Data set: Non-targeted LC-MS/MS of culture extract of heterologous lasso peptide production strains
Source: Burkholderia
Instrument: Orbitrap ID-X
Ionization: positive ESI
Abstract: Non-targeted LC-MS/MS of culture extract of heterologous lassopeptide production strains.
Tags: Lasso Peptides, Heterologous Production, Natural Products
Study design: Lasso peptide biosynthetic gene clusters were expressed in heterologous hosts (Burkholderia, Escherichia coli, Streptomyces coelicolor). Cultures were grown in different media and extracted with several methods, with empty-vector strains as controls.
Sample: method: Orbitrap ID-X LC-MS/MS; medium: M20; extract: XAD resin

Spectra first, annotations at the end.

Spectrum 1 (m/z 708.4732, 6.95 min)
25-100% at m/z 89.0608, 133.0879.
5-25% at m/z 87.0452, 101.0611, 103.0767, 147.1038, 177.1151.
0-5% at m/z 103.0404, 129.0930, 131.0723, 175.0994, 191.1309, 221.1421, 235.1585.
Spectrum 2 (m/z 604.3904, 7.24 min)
25-100% at m/z 87.0438 [C4H7O2+], 89.0595 [C4H9O2+], 103.0387 [C4H7O3+], 133.0858.
5-25% at m/z 101.0595 [C5H9O2+], 103.0751 [C5H11O2+], 117.0544 [C5H9O3+], 147.0651 [C6H11O4+], 177.1122 [C8H17O4+].
0-5% at m/z 80.0542, 85.0646, 90.0629, 102.0673, 117.0908, 129.0909, 131.0702, 147.1015 [C7H15O3+], 175.0965, 191.1281, 221.1387.
Spectrum 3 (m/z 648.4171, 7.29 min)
25-100% at m/z 87.0439 [C4H7O2+], 89.0595 [C4H9O2+], 103.0388 [C4H7O3+], 133.0859.
5-25% at m/z 101.0596 [C5H9O2+], 103.0751 [C5H11O2+], 117.0545 [C5H9O3+], 147.0652 [C6H11O4+], 177.1124 [C8H17O4+].
0-5% at m/z 80.0542, 85.0646, 90.0629, 102.0674, 117.0909, 127.0753, 129.0909, 131.0703 [C6H11O3+], 147.1016 [C7H15O3+], 175.0968, 191.1281, 221.1388.
Spectrum 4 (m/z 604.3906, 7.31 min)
25-100% at m/z 87.0440 [C4H7O2+], 89.0597 [C4H9O2+], 103.0390 [C4H7O3+], 133.0861.
5-25% at m/z 101.0597 [C5H9O2+], 103.0753 [C5H11O2+], 131.0704 [C6H11O3+], 147.0655 [C6H11O4+], 177.1127 [C8H17O4+].
0-5% at m/z 80.0544, 85.0646, 102.0674, 117.0547 [C5H9O3+], 117.0910, 124.0808, 129.0910, 147.1018 [C7H15O3+], 163.0970, 175.0974, 191.1286, 221.1392, 235.1186.
Spectrum 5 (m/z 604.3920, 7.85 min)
25-100% at m/z 87.0437 [C4H7O2+], 89.0594 [C4H9O2+], 133.0857.
5-25% at m/z 80.0541, 90.0628, 101.0594 [C5H9O2+], 102.0672, 103.0386 [C4H7O3+], 103.0750 [C5H11O2+], 117.0907 [C6H13O2+], 124.0804, 131.0701 [C6H11O3+], 177.1121 [C8H17O4+].
0-5% at m/z 85.0644, 109.0751, 129.0907 [C7H13O2+], 134.0890, 146.0935, 147.1014 [C7H15O3+], 175.0966, 191.1277, 221.1385 [C10H21O5+].
Spectrum 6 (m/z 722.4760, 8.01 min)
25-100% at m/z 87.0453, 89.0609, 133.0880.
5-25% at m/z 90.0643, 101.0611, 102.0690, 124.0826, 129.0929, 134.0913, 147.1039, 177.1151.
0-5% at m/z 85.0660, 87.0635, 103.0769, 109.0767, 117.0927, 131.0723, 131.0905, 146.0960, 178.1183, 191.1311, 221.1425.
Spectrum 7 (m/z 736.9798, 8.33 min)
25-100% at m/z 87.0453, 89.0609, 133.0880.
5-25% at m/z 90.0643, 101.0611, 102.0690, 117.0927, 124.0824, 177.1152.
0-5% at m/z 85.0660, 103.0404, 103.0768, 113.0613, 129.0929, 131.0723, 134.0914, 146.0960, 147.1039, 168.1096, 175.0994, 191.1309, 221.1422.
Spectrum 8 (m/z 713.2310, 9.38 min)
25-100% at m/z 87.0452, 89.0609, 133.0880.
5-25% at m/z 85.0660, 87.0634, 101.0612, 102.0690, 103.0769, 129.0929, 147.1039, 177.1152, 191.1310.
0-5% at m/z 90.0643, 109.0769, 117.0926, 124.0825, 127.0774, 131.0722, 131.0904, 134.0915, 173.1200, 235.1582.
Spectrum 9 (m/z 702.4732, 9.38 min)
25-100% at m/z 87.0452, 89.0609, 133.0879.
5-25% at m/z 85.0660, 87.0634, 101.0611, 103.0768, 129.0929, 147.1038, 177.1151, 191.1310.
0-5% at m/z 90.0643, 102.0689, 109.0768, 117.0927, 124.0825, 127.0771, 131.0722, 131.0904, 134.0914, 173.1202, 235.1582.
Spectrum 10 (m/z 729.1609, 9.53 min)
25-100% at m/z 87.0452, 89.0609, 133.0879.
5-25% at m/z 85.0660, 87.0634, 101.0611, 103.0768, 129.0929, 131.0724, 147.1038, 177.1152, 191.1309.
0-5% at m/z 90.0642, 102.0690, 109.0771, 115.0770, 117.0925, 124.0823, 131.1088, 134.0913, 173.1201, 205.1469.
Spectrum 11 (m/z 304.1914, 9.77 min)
25-100% at m/z 202.1228 [C13H16NO+], 245.1778 [C16H23NO+•], 248.1284 [C14H18NO3+ loss of C4H8], 304.1911 [C18H26NO3+ precursor].
5-25% at m/z 146.0602 [C9H8NO+], 189.1149 [C12H15NO+•], 192.0656 [C10H10NO3+], 244.1699 [C16H22NO+ loss of C2H4O2], 247.1206 [C14H17NO3+•].
0-5% at m/z 91.0542, 164.1073 [C10H14NO+], 174.0917, 176.1073 [C11H14NO+], 188.1072 [C12H14NO+], 190.1230, 206.1177, 216.1751 [C15H22N+ loss of C3H4O3], 230.1177, 230.1544, 232.0974, 232.1699, 258.1854 [C17H24NO+ loss of CH2O2].
Spectrum 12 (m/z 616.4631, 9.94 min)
25-100% at m/z 89.0596 [C4H9O2+], 133.0859.
5-25% at m/z 83.0854 [C6H11+], 85.1010 [C6H13+], 87.0439 [C4H7O2+], 101.0596, 117.0909 [C6H13O2+], 177.1125 [C8H17O4+].
0-5% at m/z 80.0543, 85.0647 [C5H9O+], 99.1165 [C7H15+], 103.0390 [C4H7O3+], 103.0752, 115.0754, 131.0704 [C6H11O3+], 147.1014, 175.1329, 176.1285, 221.1382 [C10H21O5+], 459.2830, 599.4399, 616.4657 [C30H66NO11+ precursor].
Spectrum 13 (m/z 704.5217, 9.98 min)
25-100% at m/z 563.5145 [C33H72O4P+].
5-25% at m/z 81.0710, 83.0867, 87.0452, 89.0609, 95.0868, 103.0404, 109.1027, 133.0880.
0-5% at m/z 85.1024, 93.0711, 97.1025, 121.1030, 123.1187, 135.1188, 149.1350, 177.1151, 294.2849, 313.2798, 325.2800, 563.3572, 563.4052.
Spectrum 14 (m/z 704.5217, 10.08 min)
25-100% at m/z 563.5143 [C33H72O4P+].
5-25% at m/z 81.0710, 83.0866, 89.0609, 95.0868, 109.1027, 133.0880.
0-5% at m/z 85.1023, 87.0452, 97.1025, 101.0611, 121.1030, 123.1187, 135.1188, 294.2849, 313.2797, 325.2798, 563.3577, 563.4055.
Spectrum 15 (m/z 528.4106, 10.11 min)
25-100% at m/z 89.0594 [C4H9O2+], 133.0856.
5-25% at m/z 73.0281 [C3H5O2+], 80.0541, 87.0437 [C4H7O2+], 102.0672, 117.0907 [C6H13O2+], 155.0989, 177.1121 [C8H17O4+], 199.1254, 221.1385 [C10H21O5+], 371.2286 [C16H35O9+].
0-5% at m/z 71.0851, 73.0645, 85.1009, 103.0387, 124.0802, 131.0699, 134.0890, 228.1347, 283.1758 [C12H27O7+], 327.2018 [C14H31O8+].
Spectrum 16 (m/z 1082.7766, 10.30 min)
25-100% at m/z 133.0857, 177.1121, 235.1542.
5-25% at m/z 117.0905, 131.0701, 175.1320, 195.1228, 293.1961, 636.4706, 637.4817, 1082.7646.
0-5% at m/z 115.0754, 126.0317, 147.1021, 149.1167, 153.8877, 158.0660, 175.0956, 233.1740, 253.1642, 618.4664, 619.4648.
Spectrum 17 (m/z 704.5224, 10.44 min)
25-100% at m/z 563.5153 [C33H72O4P+].
5-25% at m/z 81.0711, 83.0867, 95.0869, 109.1029.
0-5% at m/z 85.1024, 87.0454, 89.0610, 97.1027, 121.1031, 123.1188, 135.1190, 149.1350, 239.2414, 294.2853, 313.2802, 325.2805, 563.3579, 563.4055.
Spectrum 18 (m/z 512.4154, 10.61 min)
25-100% at m/z 89.0594 [C4H9O2+], 133.0856, 327.2007 [C14H31O8+].
5-25% at m/z 71.0853 [C5H11+], 85.1010 [C6H13+], 87.0438 [C4H7O2+], 177.1119 [C8H17O4+], 495.3871 [C26H55O8+ loss of NH3].
0-5% at m/z 73.0646 [C4H9O+], 97.1009 [C7H13+], 101.0595, 111.1166 [C8H15+], 117.0908 [C6H13O2+], 221.1382 [C10H21O5+], 239.1486 [C10H23O6+], 283.1748 [C12H27O7+].
Spectrum 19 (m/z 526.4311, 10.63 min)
25-100% at m/z 89.0596, 133.0859, 327.2015 [C14H31O8+].
5-25% at m/z 177.1123, 283.1758 [C12H27O7+].
0-5% at m/z 87.0440 [C4H7O2+], 195.1227, 221.1386, 239.1490 [C10H23O6+].
Spectrum 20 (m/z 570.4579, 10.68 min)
25-100% at m/z 89.0596 [C4H9O2+], 133.0858, 371.2278 [C16H35O9+].
5-25% at m/z 87.0439 [C4H7O2+], 177.1122 [C8H17O4+].
0-5% at m/z 73.0283, 103.0389, 221.1384, 283.1755, 327.2015 [C14H31O8+].
Spectrum 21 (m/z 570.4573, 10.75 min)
25-100% at m/z 89.0595 [C4H9O2+], 133.0858, 371.2274 [C16H35O9+].
5-25% at m/z 87.0439 [C4H7O2+], 103.0388 [C4H7O3+], 177.1120 [C8H17O4+].
0-5% at m/z 85.1011, 131.0702, 221.1384, 283.1756, 327.2007, 385.2070.
Spectrum 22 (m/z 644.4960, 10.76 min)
25-100% at m/z 89.0594 [C4H9O2+], 133.0856, 459.2789 [C20H43O11+].
5-25% at m/z 87.0438 [C4H7O2+], 177.1119 [C8H17O4+].
0-5% at m/z 131.0700 [C6H11O3+], 221.1383 [C10H21O5+], 283.1753 [C12H27O7+], 327.2005 [C14H31O8+], 371.2274 [C16H35O9+], 415.2532 [C18H39O10+], 644.4911 [C32H70NO11+ precursor].
Spectrum 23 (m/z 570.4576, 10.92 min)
25-100% at m/z 89.0596 [C4H9O2+], 133.0859, 371.2278 [C16H35O9+].
5-25% at m/z 85.1011 [C6H13+], 87.0440 [C4H7O2+], 177.1122 [C8H17O4+].
0-5% at m/z 73.0647 [C4H9O+], 117.0909 [C6H13O2+], 221.1385 [C10H21O5+], 239.1489 [C10H23O6+], 283.1758 [C12H27O7+], 283.2636, 327.2016 [C14H31O8+], 553.4302 [C29H61O9+ loss of NH3], 570.4576 [C29H64NO9+ precursor].
Spectrum 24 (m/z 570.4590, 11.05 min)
25-100% at m/z 89.0596 [C4H9O2+], 133.0858, 371.2278 [C16H35O9+].
5-25% at m/z 177.1122 [C8H17O4+].
0-5% at m/z 87.0440 [C4H7O2+], 221.1386, 283.1757 [C12H27O7+], 327.2017.
Spectrum 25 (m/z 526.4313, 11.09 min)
25-100% at m/z 89.0596, 133.0858, 327.2012 [C14H31O8+].
5-25% at m/z 177.1121, 239.1489 [C10H23O6+], 283.1754 [C12H27O7+].
0-5% at m/z 87.0439, 221.1385.

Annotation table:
1 (708.4732): Unknown.
2 (604.3904): C27H58NO13+; most likely C27H54O13 as [M+NH4]+. No structure assigned.
Chance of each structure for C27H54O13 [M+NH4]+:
  COCCOCCOCCOCCOCCOCCOCCOCCOCCOCCOCC(=O)OC(C)(C)C, p=0.10
  not listed, p=0.90
3 (648.4171): C29H62NO14+; most likely C29H58O14 as [M+NH4]+. No structure assigned.
Chance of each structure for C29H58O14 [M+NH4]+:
  COCCOCCOCCOCCOCCOCCOCCOCCOCCOCCOCCOCC(=O)OC(C)(C)C, p=0.18
  COC(=O)CCOCCOCCOCCOCCOCCOCCOCCOCCOCCOCCOCCOC(C)C, p=0.10
  not listed, p=0.72
4 (604.3906): C27H58NO13+; most likely C27H54O13 as [M+NH4]+. No structure assigned.
Chance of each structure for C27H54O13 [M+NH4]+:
  COCCOCCOCCOCCOCCOCCOCCOCCOCCOCCOCC(=O)OC(C)(C)C, p=0.10
  not listed, p=0.90
5 (604.3920): C27H58NO13+; most likely C27H54O13 as [M+NH4]+. No structure assigned.
Chance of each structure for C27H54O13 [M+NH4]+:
  COCCOCCOCCOCCOCCOCCOCCOCCOCCOCCOCC(=O)OC(C)(C)C, p=0.10
  not listed, p=0.90
6 (722.4760): Unknown.
7 (736.9798): No annotation.
8 (713.2310): Not annotated.
9 (702.4732): No annotation.
10 (729.1609): Not annotated.
11 (304.1914): The ion is C18H26NO3+. Confidence 1.00.
12 (616.4631): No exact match. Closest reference: Polidocanol, CCCCCCCCCCCCOCCOCCOCCOCCOCCOCCOCCOCCOCCO ([M+NH4]+ 600.4681), shifted by +15.9949 (+O). That gives C30H62O11 ([M+NH4]+). The link is tentative.
13 (704.5217): The ion is C38H75NO8P+. Class: Glycerophospholipids.
14 (704.5217): The ion is C38H75NO8P+.
15 (528.4106): C26H58NO9+; most likely C26H54O9 as [M+NH4]+. No structure assigned. Confidence 0.94.
Chance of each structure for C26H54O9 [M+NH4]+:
  CCCCCCCCCCOCCOCCOCCOCCOCCOCCOCCOCCO, p=0.12
  CCCCCCC(CCC)OCCOCCOCCOCCOCCOCCOCCOCCO, p=0.07
  CCCCCCCCC(C)OCCOCCOCCOCCOCCOCCOCCOCCO (in silico), p=0.04
  not listed, p=0.77
16 (1082.7766): No confident match or formula.
17 (704.5224): The ion is C38H75NO8P+.
18 (512.4154): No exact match. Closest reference: Polidocanol, CCCCCCCCCCCCOCCOCCOCCOCCOCCOCCOCCOCCOCCO ([M+NH4]+ 600.4681), shifted by -88.0524 (-C4H8O2). So [M+NH4]+ of C26H54O8. Treat the relationship as a lead only.
19 (526.4311): C27H60NO8+; most likely C27H56O8 as [M+NH4]+. No structure assigned.
Chance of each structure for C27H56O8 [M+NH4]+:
  CCCCCCCCCCCCCOCCOCCOCCOCCOCCOCCOCCO, p=0.19
  CCCCCCCCCCCC(C)OCCOCCOCCOCCOCCOCCOCCO (in silico), p=0.10
  not listed, p=0.71
20 (570.4579): C29H64NO9+; most likely C29H60O9 as [M+NH4]+. No structure assigned. Class: Organooxygen compounds.
Chance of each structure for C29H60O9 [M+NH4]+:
  CCCCCCCCCCCC(C)OCCOCCOCCOCCOCCOCCOCCOCCO, p=0.26
  CCCCCCCCCCCCCOCCOCCOCCOCCOCCOCCOCCOCCO, p=0.14
  CCCCCCCCCCC(CC)OCCOCCOCCOCCOCCOCCOCCOCCO (in silico), p=0.04
  CCCCCCC(CCCCCC)OCCOCCOCCOCCOCCOCCOCCOCCO (in silico), p=0.03
  not listed, p=0.53
21 (570.4573): C29H64NO9+; most likely C29H60O9 as [M+NH4]+. No structure assigned. Confidence 0.95.
Chance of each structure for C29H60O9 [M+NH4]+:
  CCCCCCCCCCCC(C)OCCOCCOCCOCCOCCOCCOCCOCCO, p=0.26
  CCCCCCCCCCCCCOCCOCCOCCOCCOCCOCCOCCOCCO, p=0.14
  CCCCCCCCCCC(CC)OCCOCCOCCOCCOCCOCCOCCOCCO (in silico), p=0.04
  CCCCCCC(CCCCCC)OCCOCCOCCOCCOCCOCCOCCOCCO (in silico), p=0.03
  not listed, p=0.53
22 (644.4960): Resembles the [M+NH4]+ spectrum of Polidocanol (CCCCCCCCCCCCOCCOCCOCCOCCOCCOCCOCCOCCOCCO, m/z 600.4681); the precursor differs by +C2H4O. Formula C32H66O11, [M+NH4]+. The scaffold is a hypothesis.
23 (570.4576): Level 3: related to the [M+NH4]+ ion of Polidocanol, CCCCCCCCCCCCOCCOCCOCCOCCOCCOCCOCCOCCOCCO, with -CH2O (-30.0106 Da). Formula C29H60O9, [M+NH4]+. The link is tentative.
24 (570.4590): C29H64NO9+; most likely C29H60O9 as [M+NH4]+. No structure assigned.
Chance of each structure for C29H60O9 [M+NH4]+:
  CCCCCCCCCCCC(C)OCCOCCOCCOCCOCCOCCOCCOCCO, p=0.26
  CCCCCCCCCCCCCOCCOCCOCCOCCOCCOCCOCCOCCO, p=0.14
  CCCCCCCCCCC(CC)OCCOCCOCCOCCOCCOCCOCCOCCO (in silico), p=0.04
  CCCCCCC(CCCCCC)OCCOCCOCCOCCOCCOCCOCCOCCO (in silico), p=0.03
  not listed, p=0.53
25 (526.4313): C27H60NO8+; most likely C27H56O8 as [M+NH4]+. No structure assigned. Class: Organooxygen compounds.
Chance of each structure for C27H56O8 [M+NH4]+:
  CCCCCCCCCCCCCOCCOCCOCCOCCOCCOCCOCCO, p=0.19
  CCCCCCCCCCCC(C)OCCOCCOCCOCCOCCOCCOCCO (in silico), p=0.10
  not listed, p=0.71
